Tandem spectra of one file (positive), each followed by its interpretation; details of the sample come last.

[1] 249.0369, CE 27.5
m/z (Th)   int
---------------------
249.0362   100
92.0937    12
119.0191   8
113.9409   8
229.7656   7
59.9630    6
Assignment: Unassigned.

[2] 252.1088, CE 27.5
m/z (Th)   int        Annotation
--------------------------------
136.0617   100        C5H6N5+
117.0548   3          C5H9O3+
99.0443    2          C5H7O2+
252.1075   2          C10H14N5O3+ precursor
73.0290    2          C3H5O2+
85.0654    2
71.0498    2          C4H7O+
69.0343    1          C4H5O+
206.0811   1
85.0288    1
131.0701   1
Assignment: Putatively Deoxyadenosine (C10H13N5O3, [M+H]+): Nc1ncnc2c1ncn2C1CC(O)C(CO)O1 Could also be cordycepin (Nc1ncnc2c1ncn2C1OC(CO)CC1O). Belongs to Nucleosides, nucleotides, and analogues > Purine nucleosides. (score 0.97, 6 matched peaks).

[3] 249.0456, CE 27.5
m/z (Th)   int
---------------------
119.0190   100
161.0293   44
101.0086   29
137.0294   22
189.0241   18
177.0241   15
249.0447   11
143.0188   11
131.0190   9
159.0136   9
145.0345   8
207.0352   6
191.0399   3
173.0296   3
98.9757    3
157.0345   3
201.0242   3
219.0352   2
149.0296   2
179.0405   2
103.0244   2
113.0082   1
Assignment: No confident match or formula.

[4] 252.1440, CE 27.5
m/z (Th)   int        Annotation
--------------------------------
85.0289    100        C4H5O2+
145.0493   24
69.0341    23         C4H5O+
97.0286    19         C5H5O2+
127.0387   18         C6H7O3+
61.0291    11         C2H5O2+
122.0963   10
109.0285   9          C6H5O2+
81.0340    8          C5H5O+
57.0342    8          C3H5O+
73.0290    6          C3H5O2+
91.0393    5          C3H7O3+
205.9877   5
99.0445    5          C5H7O2+
87.0445    5          C4H7O2+
163.0603   4          C6H11O5+ (loss of C4H11NO)
69.0704    4
81.0704    4
229.0007   4
91.0545    3
105.0704   2
107.0860   2
Assignment: Ion C10H22NO6+, likely [M+NH4]+ of C10H18O6; structure open.

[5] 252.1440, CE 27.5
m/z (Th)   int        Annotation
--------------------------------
85.0289    100        C4H5O2+
145.0494   24
69.0342    23         C4H5O+
97.0287    23         C5H5O2+
127.0389   17         C6H7O3+
61.0290    12         C2H5O2+
81.0339    11         C5H5O+
57.0342    8          C3H5O+
163.0603   7          C6H11O5+ (loss of C4H11NO)
109.0287   7          C6H5O2+
83.0498    6          C5H7O+
99.0444    6          C5H7O2+
73.0291    5          C3H5O2+
91.0396    4          C3H7O3+
129.0543   4          C6H9O3+
87.0447    4          C4H7O2+
122.0969   4
55.0187    2
229.0020   2
71.0498    2
105.0702   2
93.0705    2
Assignment: Ion C10H22NO6+, likely [M+NH4]+ of C10H18O6; structure open.

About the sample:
Study organism: Illicium henryi
Acquired on: Q Exactive
Title: Reference metabolome of Illicium henryi, several tissues, redundant spectra removed
